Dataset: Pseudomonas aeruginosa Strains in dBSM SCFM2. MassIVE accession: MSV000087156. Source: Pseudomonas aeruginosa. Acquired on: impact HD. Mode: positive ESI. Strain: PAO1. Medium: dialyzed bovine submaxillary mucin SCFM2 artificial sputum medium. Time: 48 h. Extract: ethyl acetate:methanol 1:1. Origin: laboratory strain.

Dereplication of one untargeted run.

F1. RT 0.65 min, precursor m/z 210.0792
168.068|100 (C5H14NO3S+)
196.063|86 (C6H14NO4S+)
183.091|57
123.010|18 (C3H7O3S+)
197.070|13
100.075|11 (C5H10NO+ methylene-morpholinium)
88.075|8 (C4H10NO+)
169.072|7
167.061|5
182.083|4 (C6H16NO3S+)
ID: 3[N-Morpholino]propane sulfonic acid, O=S(=O)(O)CCCN1CCOCC1; C7H15NO4S, [M+H]+. No standard was run. Class: Oxazinanes. Confidence 0.96.
Ranked candidates for C7H15NO4S [M+H]+: 3[N-Morpholino]propane sulfonic acid, O=S(=O)(O)CCCN1CCOCC1, p=96%; other, p=4%

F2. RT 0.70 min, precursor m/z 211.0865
211.086|100 (C13H11N2O+ (precursor))
168.068|72 (C11H8N2+•)
196.063|41 (C12H8N2O+•)
183.091|37 (C12H11N2+)
169.071|8
184.095|4
182.083|4
ID: Level 2: Pyocyanin | C13H10N2O | [M+H]+ | n1c2c(=O)cccc-2n(C)c2ccccc12. Belongs to Diazanaphthalenes.

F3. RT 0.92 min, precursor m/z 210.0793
168.068|100 (C5H14NO3S+)
183.091|75
196.063|72 (C6H14NO4S+)
123.011|39 (C3H7O3S+)
100.076|21 (C5H10NO+ methylene-morpholinium)
166.052|14
86.096|9 (C5H12N+)
193.068|5
143.059|5
70.067|4
ID: 3[N-Morpholino]propane sulfonic acid, O=S(=O)(O)CCCN1CCOCC1; C7H15NO4S, [M+H]+. No standard was run. Class: Oxazinanes. Confidence 0.98.
Ranked candidates for C7H15NO4S [M+H]+: 3[N-Morpholino]propane sulfonic acid, O=S(=O)(O)CCCN1CCOCC1, p=98%; other, p=2%

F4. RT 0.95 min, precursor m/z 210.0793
168.068|100 (C5H14NO3S+)
183.093|39
196.062|38
88.075|23 (C4H10NO+)
123.011|19 (C3H7O3S+)
100.075|16 (C5H10NO+ methylene-morpholinium)
148.041|10
ID: 3[N-Morpholino]propane sulfonic acid, O=S(=O)(O)CCCN1CCOCC1; C7H15NO4S, [M+H]+. No standard was run. Class: Oxazinanes. Confidence 0.96.
Ranked candidates for C7H15NO4S [M+H]+: 3[N-Morpholino]propane sulfonic acid, O=S(=O)(O)CCCN1CCOCC1, p=96%; other, p=4%

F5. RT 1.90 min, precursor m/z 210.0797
168.069|100 (C5H14NO3S+)
183.092|63
196.063|55 (C6H14NO4S+)
123.011|20 (C3H7O3S+)
179.058|12
100.075|7 (C5H10NO+ methylene-morpholinium)
70.067|7
143.059|6
ID: 3[N-Morpholino]propane sulfonic acid, O=S(=O)(O)CCCN1CCOCC1; C7H15NO4S, [M+H]+. No standard was run. Class: Oxazinanes. Confidence 0.97.
Ranked candidates for C7H15NO4S [M+H]+: 3[N-Morpholino]propane sulfonic acid, O=S(=O)(O)CCCN1CCOCC1, p=97%; other, p=3%

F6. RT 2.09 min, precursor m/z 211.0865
211.086|100 (C13H11N2O+ (precursor))
168.068|66 (C11H8N2+•)
196.062|43 (C12H8N2O+•)
183.091|37 (C12H11N2+)
169.071|6
184.094|4
ID: C13H10N2O, seen as [M+H]+. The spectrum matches Pyocyanin, Cn1c2cccc(=O)c-2nc2ccccc21 (MSI level 2). Class: Organoheterocyclic compounds / Diazanaphthalenes.

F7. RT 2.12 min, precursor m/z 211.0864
211.086|100 (C13H11N2O+ (precursor))
168.068|67 (C11H8N2+•)
196.063|44 (C12H8N2O+•)
183.091|38 (C12H11N2+)
197.068|8
169.071|7
182.084|4
ID: C13H10N2O, seen as [M+H]+. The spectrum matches Pyocyanin, Cn1c2cccc(=O)c-2nc2ccccc21 (MSI level 2). Compound class: Organoheterocyclic compounds > Diazanaphthalenes.

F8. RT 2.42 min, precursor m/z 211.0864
211.086|100 (C13H11N2O+ (precursor))
168.068|69 (C11H8N2+•)
196.063|45 (C12H8N2O+•)
183.092|38 (C12H11N2+)
169.073|8
179.060|4
193.074|3
ID: [M+H]+ of Pyocyanin (C13H10N2O); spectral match. Cn1c2cccc(=O)c-2nc2ccccc21 Stereochemistry is not determined. (Organoheterocyclic compounds > Diazanaphthalenes)

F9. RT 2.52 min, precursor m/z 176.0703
159.068|100 (C10H9NO+•)
130.065|41 (C9H8N+)
176.069|35 (C10H10NO2+ (precursor))
120.047|15
92.049|10 (C6H6N+)
116.996|9
82.033|9
106.063|7
133.059|7
135.987|5
ID: C10H10NO2+; most likely C10H9NO2 as [M+H]+. No structure assigned. Class: Quinolines and derivatives. Confidence 0.94.
Ranked candidates for C10H9NO2 [M+H]+: 1-hydroxy-2-methylquinolin-4-one, Cc1cc(=O)c2ccccc2n1O, p=46%; other, p=54%

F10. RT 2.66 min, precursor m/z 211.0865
211.087|100 (C13H11N2O+ (precursor))
197.071|78 (C12H9N2O+)
168.068|64 (C11H8N2+•)
183.092|44 (C12H11N2+)
196.064|36
179.060|16 (C12H7N2+)
198.073|14
ID: Tentative: Pyocyanin (C13H10N2O, [M+H]+), c1(=O)cccc2n(C)c3ccccc3nc1-2, or a close isomer. Class: Organoheterocyclic compounds / Diazanaphthalenes.

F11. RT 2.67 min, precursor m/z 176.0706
159.068|100 (C10H9NO+•)
130.064|41 (C9H8N+)
176.071|23 (C10H10NO2+ (precursor))
120.047|15
160.076|8
89.039|6 (C7H5+)
116.049|5 (C8H6N+)
ID: C10H10NO2+; most likely C10H9NO2 as [M+H]+. No structure assigned. Class: Quinolines and derivatives. Confidence 0.97.
Ranked candidates for C10H9NO2 [M+H]+: 1-hydroxy-2-methylquinolin-4-one, Cc1cc(=O)c2ccccc2n1O, p=46%; other, p=54%

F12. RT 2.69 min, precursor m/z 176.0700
159.068|100 (C10H9NO+•)
130.066|27 (C9H8N+)
176.072|21 (C10H10NO2+ (precursor))
120.044|10 (C7H6NO+)
134.060|6 (C8H8NO+)
ID: C10H10NO2+; most likely C10H9NO2 as [M+H]+. No structure assigned. Class: Quinolines and derivatives. Confidence 0.96.
Ranked candidates for C10H9NO2 [M+H]+: 1-hydroxy-2-methylquinolin-4-one, Cc1cc(=O)c2ccccc2n1O, p=46%; other, p=54%

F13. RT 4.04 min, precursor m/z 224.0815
179.060|100 (C12H7N2+)
207.056|45 (C13H7N2O+)
181.076|23 (C12H9N2+)
120.044|19 (C7H6NO+)
224.083|11 (C13H10N3O+ (precursor))
145.006|6
130.027|5
ID: phenazine-1-carboxamide, NC(=O)c1cccc2nc3ccccc3nc12; C13H9N3O, [M+H]+. No standard was run. Class: Diazanaphthalenes. Confidence 0.90.
Ranked candidates for C13H9N3O [M+H]+: phenazine-1-carboxamide, NC(=O)c1cccc2nc3ccccc3nc12, p=90%; other, p=10%

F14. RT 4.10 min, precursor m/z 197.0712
197.070|100 (C12H9N2O+ (precursor))
169.077|80 (C11H9N2+)
153.062|11
77.038|9 (C6H5+)
121.074|5
ID: C12H9N2O+; most likely C12H8N2O as [M+H]+. No structure assigned. Confidence 0.91.
Ranked candidates for C12H8N2O [M+H]+: 2-Hydroxyphenanzine, Oc1ccc2nc3ccccc3nc2c1, p=35%; 10H-azepino[3,4-b]indol-3-one, O=c1ccc2c(cn1)[nH]c1ccccc12, p=5%; other, p=60%

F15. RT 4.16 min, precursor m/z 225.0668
179.060|100 (C12H7N2+)
207.055|51 (C13H7N2O+)
180.069|12 (C12H8N2+•)
152.054|6
225.064|4 (C13H9N2O2+ (precursor))
ID: phenazine-1-carboxylic acid, O=C(O)c1cccc2nc3ccccc3nc12; C13H8N2O2, [M+H]+. No standard was run. Class: Diazanaphthalenes. Confidence 0.96.
Ranked candidates for C13H8N2O2 [M+H]+: phenazine-1-carboxylic acid, O=C(O)c1cccc2nc3ccccc3nc12, p=96%; other, p=4%

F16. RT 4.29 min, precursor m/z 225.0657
179.060|100 (C12H7N2+)
207.055|60 (C13H7N2O+)
180.065|14
ID: phenazine-1-carboxylic acid, O=C(O)c1cccc2nc3ccccc3nc12; C13H8N2O2, [M+H]+. No standard was run. Class: Diazanaphthalenes. Confidence 0.96.
Ranked candidates for C13H8N2O2 [M+H]+: phenazine-1-carboxylic acid, O=C(O)c1cccc2nc3ccccc3nc12, p=96%; other, p=4%

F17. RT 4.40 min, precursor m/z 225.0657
179.060|100 (C12H7N2+)
207.055|53 (C13H7N2O+)
180.064|13
152.049|4 (C11H6N+)
ID: Level 2: phenazine-1-carboxylic acid | C13H8N2O2 | [M+H]+ | O=C(O)c1cccc2nc3ccccc3nc12. Compound class: Organoheterocyclic compounds / Diazanaphthalenes.

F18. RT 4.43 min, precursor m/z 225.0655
179.060|100 (C12H7N2+)
207.055|51 (C13H7N2O+)
180.065|13
152.050|5 (C11H6N+)
ID: phenazine-1-carboxylic acid, O=C(O)c1cccc2nc3ccccc3nc12; C13H8N2O2, [M+H]+. No standard was run. Class: Diazanaphthalenes. Confidence 0.96.
Ranked candidates for C13H8N2O2 [M+H]+: phenazine-1-carboxylic acid, O=C(O)c1cccc2nc3ccccc3nc12, p=96%; other, p=4%

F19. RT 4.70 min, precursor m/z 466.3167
412.285|100 (C26H38NO3+)
337.253|86 (C24H33O+)
319.242|35 (C24H31+)
213.164|30 (C16H21+)
227.143|28 (C16H19O+)
413.288|25
158.082|22 (C7H12NO3+)
209.133|19 (C16H17+)
159.118|13
223.150|11
171.117|11 (C13H15+)
295.245|11
76.039|10 (C2H6NO2+)
237.165|10
430.297|10
255.175|9
107.085|8 (C8H11+)
211.150|8
ID: Level 2: glycocholic acid | C26H43NO6 | [M+H]+ | CC(CCC(=O)NCC(=O)O)C1CCC2C3C(O)CC4CC(O)CCC4(C)C3CC(O)C12C A positional isomer or stereoisomer could give the same spectrum. Belongs to Steroids and steroid derivatives.

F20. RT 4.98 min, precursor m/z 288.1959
270.186|100 (C18H24NO+)
159.069|33
172.076|15 (C11H10NO+)
160.076|11 (C10H10NO+)
186.090|7 (C12H12NO+)
200.107|5 (C13H14NO+)
ID: The ion is C18H26NO2+. Class: Quinolines and derivatives. Confidence 1.00.
